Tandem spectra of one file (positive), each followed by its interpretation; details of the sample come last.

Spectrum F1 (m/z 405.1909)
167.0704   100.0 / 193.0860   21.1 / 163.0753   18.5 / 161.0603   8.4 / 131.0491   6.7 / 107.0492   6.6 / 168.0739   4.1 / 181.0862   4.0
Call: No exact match. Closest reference: Hexahydrocurcumin, COc1cc(CCC(=O)CC(O)CCc2ccc(O)c(OC)c2)ccc1O ([M+H]+ 375.1802), shifted by +30.0106 (+CH2O). Formula C22H28O7, [M+H]+. Treat the relationship as a lead only. Observed at 189 s.
Peak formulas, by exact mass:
- m/z 131.0491 C9H7O+
- m/z 161.0603 C10H9O2+
- m/z 163.0753 C10H11O2+
- m/z 167.0704 C9H11O3+
- m/z 193.0860 C11H13O3+

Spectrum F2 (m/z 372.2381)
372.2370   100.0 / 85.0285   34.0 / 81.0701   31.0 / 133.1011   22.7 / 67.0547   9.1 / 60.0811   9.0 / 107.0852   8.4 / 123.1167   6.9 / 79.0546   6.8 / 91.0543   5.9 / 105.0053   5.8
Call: Fragments are those of a acylcarnitine. Mass fits CAR 12:2;O2, C19H33NO6, as [M+H]+. Only the carbons, unsaturation and extra oxygens of the chain are known. Observed at 189 s.
Peak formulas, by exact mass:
- m/z 60.0811 C3H10N+
- m/z 67.0547 C5H7+
- m/z 79.0546 C6H7+
- m/z 81.0701 C6H9+
- m/z 85.0285 C4H5O2+
- m/z 91.0543 C7H7+
- m/z 107.0852 C8H11+
- m/z 123.1167 C9H15+
- m/z 133.1011 C10H13+
- m/z 372.2370 precursor

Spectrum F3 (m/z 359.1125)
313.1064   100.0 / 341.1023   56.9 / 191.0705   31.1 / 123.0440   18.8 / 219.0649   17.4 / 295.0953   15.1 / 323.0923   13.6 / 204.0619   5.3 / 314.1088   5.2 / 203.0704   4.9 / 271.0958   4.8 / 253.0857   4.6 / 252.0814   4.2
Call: Ion formula C19H19O7+; adduct and structure open. Confidence 1.00. Observed at 192 s.
Peak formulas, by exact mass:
- m/z 123.0440 C7H7O2+
- m/z 191.0705 C11H11O3+
- m/z 203.0704 C12H11O3+
- m/z 219.0649 C12H11O4+
- m/z 253.0857 C16H13O3+
- m/z 271.0958 C16H15O4+ (loss of C3H4O3)
- m/z 313.1064 C18H17O5+ (loss of CH2O2)
- m/z 323.0923 C19H15O5+ (loss of 2 H2O)
- m/z 341.1023 C19H17O6+ (loss of H2O)

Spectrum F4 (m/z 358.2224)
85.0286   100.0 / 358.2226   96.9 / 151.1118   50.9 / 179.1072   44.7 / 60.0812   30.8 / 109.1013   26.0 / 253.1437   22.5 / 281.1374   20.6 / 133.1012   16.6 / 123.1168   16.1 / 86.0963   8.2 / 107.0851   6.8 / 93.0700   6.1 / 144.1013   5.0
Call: Level 3: CAR 11:2;O2 | C18H31NO6 | [M+H]+. Only the carbons, unsaturation and extra oxygens of the chain are known. Observed at 195 s.
Peak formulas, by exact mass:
- m/z 60.0812 C3H10N+
- m/z 85.0286 C4H5O2+
- m/z 86.0963 C5H12N+
- m/z 93.0700 C7H9+
- m/z 107.0851 C8H11+
- m/z 109.1013 C8H13+
- m/z 123.1168 C9H15+
- m/z 133.1012 C10H13+
- m/z 144.1013 C7H14NO2+
- m/z 151.1118 C10H15O+
- m/z 179.1072 C11H15O2+
- m/z 253.1437 C14H21O4+
- m/z 358.2226 precursor

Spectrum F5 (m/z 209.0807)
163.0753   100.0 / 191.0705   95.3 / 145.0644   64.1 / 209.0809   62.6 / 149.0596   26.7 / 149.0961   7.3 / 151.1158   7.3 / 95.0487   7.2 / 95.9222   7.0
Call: Ion formula C11H13O4+; adduct and structure open. Confidence 1.00. Observed at 200 s.
Peak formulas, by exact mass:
- m/z 95.0487 C6H7O+
- m/z 145.0644 C10H9O+ (loss of CH2O2 + H2O)
- m/z 149.0596 C9H9O2+ (loss of C2H4O2)
- m/z 163.0753 C10H11O2+ (loss of CH2O2)
- m/z 191.0705 C11H11O3+ (loss of H2O)
- m/z 209.0809 precursor

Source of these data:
Organism: Mus musculus
Instrument: Q Exactive
Run details: treatment: heat-killed Mycobacterium vaccae immunization (vs vehicle); time: day 62; strain: C57BL/6N; method: C18 reverse phase, positive mode, Q Exactive; latitude and longitude as deposited: 40.10 N, 107.25 W; material: feces; setting: normal light:dark cycle; social defeat: SHC
Data set: ONR Primary - Stool
